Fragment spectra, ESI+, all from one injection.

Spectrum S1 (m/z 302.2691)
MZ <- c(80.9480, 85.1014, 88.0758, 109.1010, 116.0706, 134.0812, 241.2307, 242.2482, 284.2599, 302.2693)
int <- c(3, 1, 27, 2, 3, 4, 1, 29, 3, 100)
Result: Ion formula C17H36NO3+; adduct and structure open. Likely class: Carboxylic acids and derivatives. Confidence 1.00. RT 8.8 min.
Assigned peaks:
m/z 302.2693 C17H36NO3+ (precursor)
m/z 242.2482 C15H32NO+ (loss of C2H4O2)
m/z 134.0812 C5H12NO3+ (loss of C12H24)
m/z 116.0706 C5H10NO2+ (loss of C12H26O)
m/z 109.1010 C8H13+ (loss of C9H23NO3)
m/z 88.0758 C4H10NO+
m/z 85.1014 C6H13+

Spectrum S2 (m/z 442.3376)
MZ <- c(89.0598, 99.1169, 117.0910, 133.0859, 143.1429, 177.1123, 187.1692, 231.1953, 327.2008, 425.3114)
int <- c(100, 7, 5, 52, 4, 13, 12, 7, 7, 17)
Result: C21H48NO8+; most likely C21H44O8 as [M+NH4]+. No structure assigned. Likely class: Organooxygen compounds. Confidence 0.99. RT 8.8 min.
Chance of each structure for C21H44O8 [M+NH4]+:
CCCCCCCOCCOCCOCCOCCOCCOCCOCCO, p=0.48
CCC(C)CCCOCCOCCOCCOCCOCCOCCOCCO, p=0.06
not listed, p=0.46
Assigned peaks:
m/z 425.3114 C21H45O8+ (loss of NH3)
m/z 327.2008 C14H31O8+ (loss of C7H17N)
m/z 231.1953 C13H27O3+
m/z 187.1692 C11H23O2+
m/z 177.1123 C8H17O4+
m/z 133.0859 C6H13O3+
m/z 117.0910 C6H13O2+
m/z 99.1169 C7H15+
m/z 89.0598 C4H9O2+

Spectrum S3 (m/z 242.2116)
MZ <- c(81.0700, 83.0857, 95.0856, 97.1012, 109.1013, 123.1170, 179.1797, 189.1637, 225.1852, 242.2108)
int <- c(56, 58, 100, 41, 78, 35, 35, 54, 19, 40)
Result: Ion formula C14H28NO2+; adduct and structure open. Confidence 1.00. RT 8.3 min.
Assigned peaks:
m/z 242.2108 C14H28NO2+ (precursor)
m/z 225.1852 C14H25O2+ (loss of NH3)
m/z 189.1637 C14H21+ (loss of 2 H2O + NH3)
m/z 179.1797 C13H23+ (loss of CH5NO2)
m/z 123.1170 C9H15+ (loss of C5H13NO2)
m/z 109.1013 C8H13+ (loss of C6H15NO2)
m/z 97.1012 C7H13+ (loss of C7H15NO2)
m/z 95.0856 C7H11+ (loss of C7H17NO2)
m/z 83.0857 C6H11+ (loss of C8H17NO2)
m/z 81.0700 C6H9+ (loss of C8H19NO2)

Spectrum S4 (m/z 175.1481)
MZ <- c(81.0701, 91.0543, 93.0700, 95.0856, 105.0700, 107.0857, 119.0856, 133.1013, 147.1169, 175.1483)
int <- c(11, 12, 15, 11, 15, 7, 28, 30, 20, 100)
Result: Ion formula C13H19+; adduct and structure open. Confidence 1.00. RT 9.2 min.
Chance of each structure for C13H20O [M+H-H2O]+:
2,5,5-trimethyl-1,3,6,7-tetrahydronaphthalen-2-ol, CC1(O)CC=C2C(=CCCC2(C)C)C1, p=0.12
CC1=CC2=CC(O)CC(C)(C)C2CC1 (in silico), p=0.03
not listed, p=0.85
Assigned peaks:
m/z 175.1483 C13H19+ (precursor)
m/z 147.1169 C11H15+ (loss of C2H4)
m/z 133.1013 C10H13+ (loss of C3H6)
m/z 119.0856 C9H11+ (loss of C4H8)
m/z 107.0857 C8H11+ (loss of C5H8)
m/z 105.0700 C8H9+ (loss of C5H10)
m/z 95.0856 C7H11+ (loss of C6H8)
m/z 93.0700 C7H9+ (loss of C6H10)
m/z 91.0543 C7H7+ (loss of C6H12)
m/z 81.0701 C6H9+ (loss of C7H10)

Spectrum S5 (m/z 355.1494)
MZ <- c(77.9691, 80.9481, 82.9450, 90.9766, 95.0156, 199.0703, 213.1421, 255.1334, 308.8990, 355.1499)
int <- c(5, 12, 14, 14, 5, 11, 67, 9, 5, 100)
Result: Unassigned. RT 9.2 min.

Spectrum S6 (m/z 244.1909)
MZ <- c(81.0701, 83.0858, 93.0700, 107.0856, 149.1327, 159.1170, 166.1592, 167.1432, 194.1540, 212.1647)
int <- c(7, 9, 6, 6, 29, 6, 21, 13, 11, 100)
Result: C13H26NO3+; most likely C13H25NO3 as [M+H]+. No structure assigned. Likely class: Fatty Acyls. Confidence 1.00. RT 8.1 min.
Assigned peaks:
m/z 212.1647 C12H22NO2+ (loss of CH4O)
m/z 194.1540 C12H20NO+ (loss of CH6O2)
m/z 167.1432 C11H19O+ (loss of C2H7NO2)
m/z 166.1592 C11H20N+ (loss of C2H6O3)
m/z 159.1170 C12H15+ (loss of CH11NO3)
m/z 149.1327 C11H17+ (loss of C2H9NO3)
m/z 107.0856 C8H11+ (loss of C5H15NO3)
m/z 93.0700 C7H9+ (loss of C6H17NO3)
m/z 83.0858 C6H11+ (loss of C7H15NO3)
m/z 81.0701 C6H9+ (loss of C7H17NO3)

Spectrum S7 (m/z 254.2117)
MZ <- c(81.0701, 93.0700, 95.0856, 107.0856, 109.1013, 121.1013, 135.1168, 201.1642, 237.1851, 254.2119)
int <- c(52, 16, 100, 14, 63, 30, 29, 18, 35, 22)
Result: Ion formula C15H28NO2+; adduct and structure open. Confidence 0.97. RT 9.1 min.
Assigned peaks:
m/z 254.2119 C15H28NO2+ (precursor)
m/z 237.1851 C15H25O2+ (loss of NH3)
m/z 201.1642 C15H21+ (loss of 2 H2O + NH3)
m/z 135.1168 C10H15+ (loss of C5H13NO2)
m/z 121.1013 C9H13+ (loss of C6H15NO2)
m/z 109.1013 C8H13+ (loss of C7H15NO2)
m/z 107.0856 C8H11+ (loss of C7H17NO2)
m/z 95.0856 C7H11+ (loss of C8H17NO2)
m/z 93.0700 C7H9+ (loss of C8H19NO2)
m/z 81.0701 C6H9+ (loss of C9H19NO2)

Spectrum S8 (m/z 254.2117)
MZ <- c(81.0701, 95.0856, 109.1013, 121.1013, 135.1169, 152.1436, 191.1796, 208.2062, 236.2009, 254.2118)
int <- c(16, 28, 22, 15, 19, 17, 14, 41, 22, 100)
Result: Ion formula C15H28NO2+; adduct and structure open. Confidence 0.99. RT 8.6 min.
Assigned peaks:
m/z 254.2118 C15H28NO2+ (precursor)
m/z 236.2009 C15H26NO+ (loss of H2O)
m/z 208.2062 C14H26N+ (loss of CH2O2)
m/z 191.1796 C14H23+ (loss of CH5NO2)
m/z 152.1436 C10H18N+ (loss of C5H10O2)
m/z 135.1169 C10H15+ (loss of C5H13NO2)
m/z 121.1013 C9H13+ (loss of C6H15NO2)
m/z 109.1013 C8H13+ (loss of C7H15NO2)
m/z 95.0856 C7H11+ (loss of C8H17NO2)
m/z 81.0701 C6H9+ (loss of C9H19NO2)

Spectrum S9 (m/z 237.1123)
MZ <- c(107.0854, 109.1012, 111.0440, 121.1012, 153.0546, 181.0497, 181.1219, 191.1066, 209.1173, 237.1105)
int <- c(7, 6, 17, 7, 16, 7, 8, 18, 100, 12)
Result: Ion formula C13H17O4+; adduct and structure open. Confidence 0.99. RT 9.2 min.
Assigned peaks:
m/z 237.1105 C13H17O4+ (precursor)
m/z 209.1173 C12H17O3+ (loss of CO)
m/z 191.1066 C12H15O2+ (loss of CH2O2)
m/z 181.1219 C11H17O2+ (loss of C2O2)
m/z 181.0497 C9H9O4+ (loss of C4H8)
m/z 153.0546 C8H9O3+ (loss of C5H8O)
m/z 121.1012 C9H13+ (loss of C4H4O4)
m/z 111.0440 C6H7O2+ (loss of C7H10O2)
m/z 109.1012 C8H13+ (loss of C5H4O4)
m/z 107.0854 C8H11+ (loss of C5H6O4)

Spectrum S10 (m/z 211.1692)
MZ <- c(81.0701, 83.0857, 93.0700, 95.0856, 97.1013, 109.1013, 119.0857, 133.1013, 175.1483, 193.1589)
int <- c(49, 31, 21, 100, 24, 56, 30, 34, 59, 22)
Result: Level 3: related to the [M+H-H2O]+ ion of 3-hydroxylauric acid, CCCCCCCCCC(O)CC(=O)O, with +C (+12.0000 Da). That gives C13H23O2+. The formula is firmer than the structure. RT 9.2 min.
Assigned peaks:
m/z 193.1589 C13H21O+ (loss of H2O)
m/z 175.1483 C13H19+ (loss of 2 H2O)
m/z 133.1013 C10H13+ (loss of C3H10O2)
m/z 109.1013 C8H13+ (loss of C5H10O2)
m/z 97.1013 C7H13+ (loss of C6H10O2)
m/z 95.0856 C7H11+ (loss of C6H12O2)
m/z 93.0700 C7H9+ (loss of C6H14O2)
m/z 83.0857 C6H11+ (loss of C7H12O2)
m/z 81.0701 C6H9+ (loss of C7H14O2)

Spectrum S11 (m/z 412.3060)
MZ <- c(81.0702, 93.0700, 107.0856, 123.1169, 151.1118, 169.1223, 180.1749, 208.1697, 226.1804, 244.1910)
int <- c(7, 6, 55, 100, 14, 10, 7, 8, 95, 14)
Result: Ion formula C23H42NO5+; adduct and structure open. Confidence 0.95. RT 8.9 min.
Assigned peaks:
m/z 244.1910 C13H26NO3+ (loss of C10H16O2)
m/z 226.1804 C13H24NO2+ (loss of C10H18O3)
m/z 208.1697 C13H22NO+
m/z 180.1749 C12H22N+
m/z 169.1223 C10H17O2+
m/z 151.1118 C10H15O+
m/z 123.1169 C9H15+
m/z 107.0856 C8H11+
m/z 93.0700 C7H9+
m/z 81.0702 C6H9+

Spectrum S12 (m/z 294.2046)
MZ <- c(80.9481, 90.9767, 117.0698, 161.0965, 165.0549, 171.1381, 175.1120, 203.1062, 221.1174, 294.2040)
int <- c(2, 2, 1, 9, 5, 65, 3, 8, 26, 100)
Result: C15H29NNaO3+; most likely C15H29NO3 as [M+Na]+. No structure assigned. Another ion of the same compound would help confirm this. Confidence 0.91. RT 8.6 min.
Assigned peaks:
m/z 294.2040 C15H29NNaO3+ (precursor)
m/z 175.1120 C12H15O+ (loss of C3H14NNaO2)
m/z 171.1381 C10H19O2+ (loss of C5H10NNaO)
m/z 161.0965 C11H13O+ (loss of C4H16NNaO2)

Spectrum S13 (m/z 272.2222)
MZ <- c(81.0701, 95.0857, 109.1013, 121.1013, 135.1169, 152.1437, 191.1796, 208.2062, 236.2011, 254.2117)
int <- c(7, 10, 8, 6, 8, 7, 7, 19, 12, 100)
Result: C15H30NO3+; most likely C15H29NO3 as [M+H]+. No structure assigned. Confidence 0.98. RT 8.7 min.
Chance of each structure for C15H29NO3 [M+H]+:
15-amino-15-oxopentadecanoic acid, NC(=O)CCCCCCCCCCCCCC(=O)O (in silico), p=0.16
not listed, p=0.84
Assigned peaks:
m/z 254.2117 C15H28NO2+ (loss of H2O)
m/z 236.2011 C15H26NO+ (loss of 2 H2O)
m/z 208.2062 C14H26N+ (loss of CH2O2 + H2O)
m/z 191.1796 C14H23+ (loss of CH7NO3)
m/z 152.1437 C10H18N+ (loss of C5H12O3)
m/z 135.1169 C10H15+ (loss of C5H15NO3)
m/z 121.1013 C9H13+ (loss of C6H17NO3)
m/z 109.1013 C8H13+ (loss of C7H17NO3)
m/z 95.0857 C7H11+ (loss of C8H19NO3)
m/z 81.0701 C6H9+ (loss of C9H21NO3)

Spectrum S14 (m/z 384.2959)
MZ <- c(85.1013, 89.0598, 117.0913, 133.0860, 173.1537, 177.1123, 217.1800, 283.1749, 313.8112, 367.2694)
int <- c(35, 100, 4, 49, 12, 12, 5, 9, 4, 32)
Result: C18H42NO7+; most likely C18H38O7 as [M+NH4]+. No structure assigned. Likely class: Organooxygen compounds. Confidence 0.96. RT 7.9 min.
Chance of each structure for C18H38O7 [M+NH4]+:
CCCCCCOCCOCCOCCOCCOCCOCCO, p=0.16
CCC(C)CCOCCOCCOCCOCCOCCOCCO, p=0.10
CC(C)CCCOCCOCCOCCOCCOCCOCCO (in silico), p=0.04
not listed, p=0.70
Assigned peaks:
m/z 367.2694 C18H39O7+ (loss of NH3)
m/z 283.1749 C12H27O7+ (loss of C6H15N)
m/z 177.1123 C8H17O4+
m/z 173.1537 C10H21O2+
m/z 133.0860 C6H13O3+
m/z 89.0598 C4H9O2+
m/z 85.1013 C6H13+

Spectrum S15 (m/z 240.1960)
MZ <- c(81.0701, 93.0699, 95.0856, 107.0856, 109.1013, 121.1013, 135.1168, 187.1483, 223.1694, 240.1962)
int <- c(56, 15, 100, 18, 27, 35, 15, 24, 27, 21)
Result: Ion formula C14H26NO2+; adduct and structure open. Confidence 0.99. RT 8.4 min.
Assigned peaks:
m/z 240.1962 C14H26NO2+ (precursor)
m/z 223.1694 C14H23O2+ (loss of NH3)
m/z 187.1483 C14H19+ (loss of 2 H2O + NH3)
m/z 135.1168 C10H15+ (loss of C4H11NO2)
m/z 121.1013 C9H13+ (loss of C5H13NO2)
m/z 109.1013 C8H13+ (loss of C6H13NO2)
m/z 107.0856 C8H11+ (loss of C6H15NO2)
m/z 95.0856 C7H11+ (loss of C7H15NO2)
m/z 93.0699 C7H9+ (loss of C7H17NO2)
m/z 81.0701 C6H9+ (loss of C8H17NO2)

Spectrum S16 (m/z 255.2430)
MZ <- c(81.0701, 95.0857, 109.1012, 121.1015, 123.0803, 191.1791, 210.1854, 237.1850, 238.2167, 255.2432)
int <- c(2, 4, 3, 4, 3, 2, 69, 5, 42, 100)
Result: Ion formula C15H31N2O+; adduct and structure open. Confidence 0.99. RT 9.2 min.
Assigned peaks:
m/z 255.2432 C15H31N2O+ (precursor)
m/z 238.2167 C15H28NO+ (loss of NH3)
m/z 210.1854 C13H24NO+ (loss of C2H7N)
m/z 121.1015 C9H13+ (loss of C6H18N2O)
m/z 109.1012 C8H13+ (loss of C7H18N2O)
m/z 95.0857 C7H11+ (loss of C8H20N2O)

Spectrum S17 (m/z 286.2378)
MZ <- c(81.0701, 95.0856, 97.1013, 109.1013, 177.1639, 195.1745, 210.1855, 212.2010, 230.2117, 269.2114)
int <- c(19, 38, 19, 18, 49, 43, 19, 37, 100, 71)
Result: Ion formula C16H32NO3+; adduct and structure open. Confidence 0.97. RT 9.1 min.
Assigned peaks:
m/z 269.2114 C16H29O3+ (loss of NH3)
m/z 230.2117 C13H28NO2+ (loss of C3H4O)
m/z 212.2010 C13H26NO+ (loss of C3H6O2)
m/z 210.1855 C13H24NO+ (loss of C3H8O2)
m/z 195.1745 C13H23O+ (loss of C3H9NO2)
m/z 177.1639 C13H21+ (loss of C3H11NO3)
m/z 109.1013 C8H13+ (loss of C8H19NO3)
m/z 97.1013 C7H13+ (loss of C9H19NO3)
m/z 95.0856 C7H11+ (loss of C9H21NO3)
m/z 81.0701 C6H9+

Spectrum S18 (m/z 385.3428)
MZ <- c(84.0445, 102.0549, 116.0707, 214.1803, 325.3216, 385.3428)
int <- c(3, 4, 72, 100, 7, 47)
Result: C22H45N2O3+; most likely C22H44N2O3 as [M+H]+. No structure assigned. Confidence 0.99. RT 9.0 min.
Assigned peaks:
m/z 385.3428 C22H45N2O3+ (precursor)
m/z 325.3216 C20H41N2O+ (loss of C2H4O2)
m/z 214.1803 C12H24NO2+ (loss of C10H21NO)
m/z 116.0707 C5H10NO2+

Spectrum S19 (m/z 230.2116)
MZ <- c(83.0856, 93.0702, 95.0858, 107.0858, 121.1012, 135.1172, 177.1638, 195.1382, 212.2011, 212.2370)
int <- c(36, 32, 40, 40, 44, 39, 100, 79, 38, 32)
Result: Ion formula C13H28NO2+; adduct and structure open. Confidence 0.97. RT 9.1 min.
Chance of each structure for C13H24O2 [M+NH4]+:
CC(CO)C1CCC2C(O)CCCC12C, p=0.12
4-(3-hydroxybutyl)-3,5,5-trimethylcyclohex-3-en-1-ol, CC1=C(CCC(C)O)C(C)(C)CC(O)C1, p=0.03
not listed, p=0.85
Assigned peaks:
m/z 212.2011 C13H26NO+ (loss of H2O)
m/z 177.1638 C13H21+ (loss of 2 H2O + NH3)
m/z 135.1172 C10H15+ (loss of C3H13NO2)
m/z 121.1012 C9H13+ (loss of C4H15NO2)
m/z 107.0858 C8H11+ (loss of C5H17NO2)
m/z 95.0858 C7H11+ (loss of C6H17NO2)
m/z 93.0702 C7H9+ (loss of C6H19NO2)
m/z 83.0856 C6H11+ (loss of C7H17NO2)

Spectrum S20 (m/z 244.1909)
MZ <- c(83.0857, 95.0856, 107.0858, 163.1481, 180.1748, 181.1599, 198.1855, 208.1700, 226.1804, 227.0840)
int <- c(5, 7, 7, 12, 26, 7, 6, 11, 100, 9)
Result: C13H26NO3+; most likely C13H25NO3 as [M+H]+. No structure assigned. Likely class: Fatty Acyls. Confidence 0.97. RT 9.0 min.
Chance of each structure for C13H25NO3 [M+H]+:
13-amino-13-oxotridecanoic acid, NC(=O)CCCCCCCCCCCC(=O)O (in silico), p=0.21
not listed, p=0.79
Assigned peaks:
m/z 226.1804 C13H24NO2+ (loss of H2O)
m/z 208.1700 C13H22NO+ (loss of 2 H2O)
m/z 198.1855 C12H24NO+ (loss of CH2O2)
m/z 181.1599 C12H21O+ (loss of CH5NO2)
m/z 180.1748 C12H22N+ (loss of CH2O2 + H2O)
m/z 163.1481 C12H19+ (loss of CH7NO3)
m/z 107.0858 C8H11+ (loss of C5H15NO3)
m/z 95.0856 C7H11+ (loss of C6H15NO3)
m/z 83.0857 C6H11+ (loss of C7H15NO3)

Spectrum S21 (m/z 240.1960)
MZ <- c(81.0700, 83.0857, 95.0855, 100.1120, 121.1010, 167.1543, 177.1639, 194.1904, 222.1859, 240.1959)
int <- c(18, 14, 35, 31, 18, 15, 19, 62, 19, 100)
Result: Ion formula C14H26NO2+; adduct and structure open. Confidence 1.00. RT 7.9 min.
Assigned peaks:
m/z 240.1959 C14H26NO2+ (precursor)
m/z 222.1859 C14H24NO+ (loss of H2O)
m/z 194.1904 C13H24N+ (loss of CH2O2)
m/z 177.1639 C13H21+ (loss of CH5NO2)
m/z 121.1010 C9H13+ (loss of C5H13NO2)
m/z 100.1120 C6H14N+ (loss of C8H12O2)
m/z 95.0855 C7H11+ (loss of C7H15NO2)
m/z 83.0857 C6H11+ (loss of C8H15NO2)
m/z 81.0700 C6H9+ (loss of C8H17NO2)

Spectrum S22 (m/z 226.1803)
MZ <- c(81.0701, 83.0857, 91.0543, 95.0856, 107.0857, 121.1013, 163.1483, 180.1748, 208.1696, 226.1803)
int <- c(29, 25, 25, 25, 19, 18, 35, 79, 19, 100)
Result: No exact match. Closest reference: Brassylic acid, O=C(O)CCCCCCCCCCCC(=O)O ([M+H-H2O]+ 227.1642), shifted by -0.9840 (+HN -O). Ion formula C13H24NO2+. Reads as O replaced by NH (such as acid to amide). The formula is firmer than the structure. Co-elutes with S20, which gives this ion as a fragment: possibly formed in the source. RT 8.9 min.
Assigned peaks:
m/z 226.1803 C13H24NO2+ (precursor)
m/z 208.1696 C13H22NO+ (loss of H2O)
m/z 180.1748 C12H22N+ (loss of CH2O2)
m/z 163.1483 C12H19+ (loss of CH5NO2)
m/z 121.1013 C9H13+ (loss of C4H11NO2)
m/z 107.0857 C8H11+ (loss of C5H13NO2)
m/z 95.0856 C7H11+ (loss of C6H13NO2)
m/z 91.0543 C7H7+ (loss of C6H17NO2)
m/z 83.0857 C6H11+ (loss of C7H13NO2)
m/z 81.0701 C6H9+ (loss of C7H15NO2)

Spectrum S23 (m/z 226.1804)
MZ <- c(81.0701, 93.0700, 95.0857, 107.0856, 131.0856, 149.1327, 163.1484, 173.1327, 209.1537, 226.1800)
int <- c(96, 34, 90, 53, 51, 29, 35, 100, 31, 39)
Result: Ion formula C13H24NO2+; adduct and structure open. Confidence 1.00. RT 7.6 min.
Assigned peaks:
m/z 226.1800 C13H24NO2+ (precursor)
m/z 209.1537 C13H21O2+ (loss of NH3)
m/z 173.1327 C13H17+ (loss of 2 H2O + NH3)
m/z 163.1484 C12H19+ (loss of CH5NO2)
m/z 149.1327 C11H17+ (loss of C2H7NO2)
m/z 131.0856 C10H11+ (loss of C3H13NO2)
m/z 107.0856 C8H11+ (loss of C5H13NO2)
m/z 95.0857 C7H11+ (loss of C6H13NO2)
m/z 93.0700 C7H9+ (loss of C6H15NO2)
m/z 81.0701 C6H9+ (loss of C7H15NO2)

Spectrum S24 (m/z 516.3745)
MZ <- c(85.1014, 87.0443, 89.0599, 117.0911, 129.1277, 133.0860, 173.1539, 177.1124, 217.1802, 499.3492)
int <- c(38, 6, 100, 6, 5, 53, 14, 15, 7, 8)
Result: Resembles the [M+NH4]+ spectrum of Polidocanol (CCCCCCCCCCCCOCCOCCOCCOCCOCCOCCOCCOCCOCCO, m/z 600.4681); the precursor differs by -C6H12. Likely C24H50O10, observed as [M+NH4]+. Likely change: C6H12 fewer (shorter chain). The scaffold is a hypothesis. RT 8.0 min.
Assigned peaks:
m/z 499.3492 C24H51O10+ (loss of NH3)
m/z 217.1802 C12H25O3+
m/z 177.1124 C8H17O4+
m/z 173.1539 C10H21O2+
m/z 133.0860 C6H13O3+
m/z 129.1277 C8H17O+
m/z 117.0911 C6H13O2+
m/z 89.0599 C4H9O2+
m/z 87.0443 C4H7O2+
m/z 85.1014 C6H13+

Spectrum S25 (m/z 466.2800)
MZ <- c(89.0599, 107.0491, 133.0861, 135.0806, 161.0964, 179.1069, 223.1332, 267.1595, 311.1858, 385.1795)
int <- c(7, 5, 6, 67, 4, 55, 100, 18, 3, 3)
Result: C25H40NO7+; most likely C25H36O7 as [M+NH4]+. No structure assigned. Confidence 0.99. RT 8.2 min.
Chance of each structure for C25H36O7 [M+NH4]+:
CC(C)(c1ccc(OCCOCCO)cc1)c1ccc(OCCOCCOCCO)cc1 (in silico), p=0.21
not listed, p=0.79
Assigned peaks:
m/z 267.1595 C15H23O4+ (loss of C10H17NO3)
m/z 223.1332 C13H19O3+
m/z 179.1069 C11H15O2+
m/z 135.0806 C9H11O+
m/z 107.0491 C7H7O+

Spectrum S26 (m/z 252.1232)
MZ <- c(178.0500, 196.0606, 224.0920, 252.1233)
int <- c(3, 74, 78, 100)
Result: Ion formula C13H18NO4+; adduct and structure open. Confidence 1.00. RT 8.9 min.
Assigned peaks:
m/z 252.1233 C13H18NO4+ (precursor)
m/z 224.0920 C11H14NO4+ (loss of C2H4)
m/z 196.0606 C9H10NO4+ (loss of C4H8)

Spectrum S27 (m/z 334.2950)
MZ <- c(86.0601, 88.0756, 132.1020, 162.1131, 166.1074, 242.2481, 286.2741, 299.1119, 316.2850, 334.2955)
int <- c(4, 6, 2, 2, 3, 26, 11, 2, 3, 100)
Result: Ion formula C18H40NO4+; adduct and structure open. Likely class: Organonitrogen compounds. Confidence 0.99. RT 8.2 min.
Assigned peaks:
m/z 334.2955 C18H40NO4+ (precursor)
m/z 316.2850 C18H38NO3+ (loss of H2O)
m/z 286.2741 C17H36NO2+ (loss of CH4O2)
m/z 242.2481 C15H32NO+ (loss of C3H8O3)
m/z 166.1074 C6H16NO4+ (loss of C12H24)
m/z 162.1131 C7H16NO3+ (loss of C11H24O)
m/z 132.1020 C6H14NO2+
m/z 88.0756 C4H10NO+
m/z 86.0601 C4H8NO+

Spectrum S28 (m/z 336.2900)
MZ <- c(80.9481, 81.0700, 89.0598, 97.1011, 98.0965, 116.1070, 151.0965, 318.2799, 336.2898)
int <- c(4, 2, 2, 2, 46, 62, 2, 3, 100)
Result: C21H38NO2+; most likely C21H37NO2 as [M+H]+. No structure assigned. Confidence 0.96. RT 9.1 min.
Assigned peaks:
m/z 336.2898 C21H38NO2+ (precursor)
m/z 318.2799 C21H36NO+ (loss of H2O)
m/z 116.1070 C6H14NO+
m/z 98.0965 C6H12N+

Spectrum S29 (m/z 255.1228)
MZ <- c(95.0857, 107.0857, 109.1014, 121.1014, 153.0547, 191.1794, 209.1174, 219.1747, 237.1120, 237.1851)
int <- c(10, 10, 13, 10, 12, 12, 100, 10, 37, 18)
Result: Ion formula C13H19O5+; adduct and structure open. Confidence 1.00. RT 9.2 min.
Assigned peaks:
m/z 237.1120 C13H17O4+ (loss of H2O)
m/z 209.1174 C12H17O3+ (loss of CH2O2)
m/z 153.0547 C8H9O3+ (loss of C5H10O2)
m/z 121.1014 C9H13+ (loss of C4H6O5)
m/z 109.1014 C8H13+ (loss of C5H6O5)
m/z 107.0857 C8H11+ (loss of C5H8O5)
m/z 95.0857 C7H11+ (loss of C6H8O5)

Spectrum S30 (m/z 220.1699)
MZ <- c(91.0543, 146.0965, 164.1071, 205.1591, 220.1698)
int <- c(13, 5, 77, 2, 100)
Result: C14H22NO+; most likely C14H21NO as [M+H]+. No structure assigned. Confidence 0.83. RT 9.0 min.
Assigned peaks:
m/z 220.1698 C14H22NO+ (precursor)
m/z 164.1071 C10H14NO+ (loss of C4H8)
m/z 146.0965 C10H12N+ (loss of C4H10O)
m/z 91.0543 C7H7+ (loss of C7H15NO)

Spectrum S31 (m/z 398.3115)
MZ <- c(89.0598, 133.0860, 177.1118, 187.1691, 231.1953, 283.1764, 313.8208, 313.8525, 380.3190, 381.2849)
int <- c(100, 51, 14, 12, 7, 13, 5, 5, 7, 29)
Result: C19H44NO7+; most likely C19H40O7 as [M+NH4]+. No structure assigned. Confidence 0.97. RT 8.8 min.
Chance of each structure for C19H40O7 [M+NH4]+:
CCCCCCCOCCOCCOCCOCCOCCOCCO, p=0.35
not listed, p=0.65
Assigned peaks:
m/z 381.2849 C19H41O7+ (loss of NH3)
m/z 283.1764 C12H27O7+ (loss of C7H17N)
m/z 187.1691 C11H23O2+
m/z 177.1118 C8H17O4+
m/z 133.0860 C6H13O3+
m/z 89.0598 C4H9O2+

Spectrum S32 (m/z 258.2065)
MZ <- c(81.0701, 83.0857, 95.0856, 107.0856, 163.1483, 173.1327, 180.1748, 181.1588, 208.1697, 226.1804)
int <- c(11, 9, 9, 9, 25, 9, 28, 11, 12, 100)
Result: Ion formula C14H28NO3+; adduct and structure open. Likely class: Fatty Acyls. Confidence 1.00. RT 8.9 min.
Assigned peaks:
m/z 226.1804 C13H24NO2+ (loss of CH4O)
m/z 208.1697 C13H22NO+ (loss of CH6O2)
m/z 181.1588 C12H21O+ (loss of C2H7NO2)
m/z 180.1748 C12H22N+ (loss of C2H6O3)
m/z 173.1327 C13H17+ (loss of CH11NO3)
m/z 163.1483 C12H19+ (loss of C2H9NO3)
m/z 107.0856 C8H11+ (loss of C6H17NO3)
m/z 95.0856 C7H11+ (loss of C7H17NO3)
m/z 83.0857 C6H11+ (loss of C8H17NO3)
m/z 81.0701 C6H9+ (loss of C8H19NO3)

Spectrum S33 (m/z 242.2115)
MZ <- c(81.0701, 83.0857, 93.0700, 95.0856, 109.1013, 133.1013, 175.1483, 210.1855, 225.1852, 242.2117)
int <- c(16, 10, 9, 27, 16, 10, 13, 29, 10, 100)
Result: Ion formula C14H28NO2+; adduct and structure open. Confidence 1.00. RT 9.2 min.
Assigned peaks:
m/z 242.2117 C14H28NO2+ (precursor)
m/z 225.1852 C14H25O2+ (loss of NH3)
m/z 210.1855 C13H24NO+ (loss of CH4O)
m/z 175.1483 C13H19+ (loss of CH9NO2)
m/z 133.1013 C10H13+ (loss of C4H15NO2)
m/z 109.1013 C8H13+ (loss of C6H15NO2)
m/z 95.0856 C7H11+ (loss of C7H17NO2)
m/z 93.0700 C7H9+ (loss of C7H19NO2)
m/z 83.0857 C6H11+ (loss of C8H17NO2)
m/z 81.0701 C6H9+ (loss of C8H19NO2)

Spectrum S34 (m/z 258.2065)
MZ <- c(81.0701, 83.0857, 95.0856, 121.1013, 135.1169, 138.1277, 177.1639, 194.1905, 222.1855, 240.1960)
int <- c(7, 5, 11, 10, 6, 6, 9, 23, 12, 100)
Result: C14H28NO3+; most likely C14H27NO3 as [M+H]+. No structure assigned. Likely class: Fatty Acyls. Confidence 1.00. RT 7.9 min.
Chance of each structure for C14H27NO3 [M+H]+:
14-amino-14-oxotetradecanoic acid, NC(=O)CCCCCCCCCCCCC(=O)O (in silico), p=0.12
14-amino-7-oxotetradecanoic acid, NCCCCCCCC(=O)CCCCCC(=O)O, p=0.06
not listed, p=0.82
Assigned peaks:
m/z 240.1960 C14H26NO2+ (loss of H2O)
m/z 222.1855 C14H24NO+ (loss of 2 H2O)
m/z 194.1905 C13H24N+ (loss of CH2O2 + H2O)
m/z 177.1639 C13H21+ (loss of CH7NO3)
m/z 138.1277 C9H16N+ (loss of C5H12O3)
m/z 135.1169 C10H15+ (loss of C4H13NO3)
m/z 121.1013 C9H13+ (loss of C5H15NO3)
m/z 95.0856 C7H11+ (loss of C7H17NO3)
m/z 83.0857 C6H11+ (loss of C8H17NO3)
m/z 81.0701 C6H9+ (loss of C8H19NO3)

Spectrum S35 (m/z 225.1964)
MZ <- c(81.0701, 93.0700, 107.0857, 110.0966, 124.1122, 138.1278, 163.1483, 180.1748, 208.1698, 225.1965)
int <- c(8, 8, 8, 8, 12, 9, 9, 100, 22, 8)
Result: Ion formula C13H25N2O+; adduct and structure open. Confidence 0.98. RT 8.1 min.
Assigned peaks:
m/z 225.1965 C13H25N2O+ (precursor)
m/z 208.1698 C13H22NO+ (loss of NH3)
m/z 180.1748 C12H22N+ (loss of CH3NO)
m/z 163.1483 C12H19+ (loss of CH6N2O)
m/z 138.1278 C9H16N+ (loss of C4H9NO)
m/z 124.1122 C8H14N+ (loss of C5H11NO)
m/z 110.0966 C7H12N+ (loss of C6H13NO)
m/z 107.0857 C8H11+ (loss of C5H14N2O)
m/z 93.0700 C7H9+ (loss of C6H16N2O)
m/z 81.0701 C6H9+ (loss of C7H16N2O)

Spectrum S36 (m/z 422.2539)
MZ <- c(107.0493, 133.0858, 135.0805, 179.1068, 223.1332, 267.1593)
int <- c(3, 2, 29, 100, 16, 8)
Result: Ion formula C23H36NO6+; adduct and structure open. Likely class: Benzene and substituted derivatives. Confidence 1.00. RT 8.1 min.
Assigned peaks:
m/z 267.1593 C15H23O4+ (loss of C8H13NO2)
m/z 223.1332 C13H19O3+ (loss of C10H17NO3)
m/z 179.1068 C11H15O2+
m/z 135.0805 C9H11O+

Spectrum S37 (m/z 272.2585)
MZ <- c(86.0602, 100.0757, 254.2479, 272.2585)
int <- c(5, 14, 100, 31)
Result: C16H34NO2+; most likely C16H33NO2 as [M+H]+. No structure assigned. Confidence 0.81. RT 8.4 min.
Chance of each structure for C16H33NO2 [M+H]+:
CCCCCCCCCCCCN1CCOC(O)C1 (in silico), p=0.11
not listed, p=0.89
Assigned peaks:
m/z 272.2585 C16H34NO2+ (precursor)
m/z 254.2479 C16H32NO+ (loss of H2O)
m/z 100.0757 C5H10NO+ (loss of C11H24O)
m/z 86.0602 C4H8NO+ (loss of C12H26O)

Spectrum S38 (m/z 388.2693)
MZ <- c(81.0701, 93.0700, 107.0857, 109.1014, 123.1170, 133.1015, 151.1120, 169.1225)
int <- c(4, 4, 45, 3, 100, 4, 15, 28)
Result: Best ion formula, uncertain: C20H38NO6+. Confidence 0.80. RT 8.2 min.
Assigned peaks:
m/z 169.1225 C10H17O2+
m/z 151.1120 C10H15O+
m/z 123.1170 C9H15+
m/z 107.0857 C8H11+
m/z 93.0700 C7H9+
m/z 81.0701 C6H9+

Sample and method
Source given for the study: Ocean Environmental Samples
Mass spectrometer: Q Exactive
Setting: ocean, CCE P2107 cruise
Method: Q Exactive
Study: 220420 CCEP2107JA EnvMetabOrbi
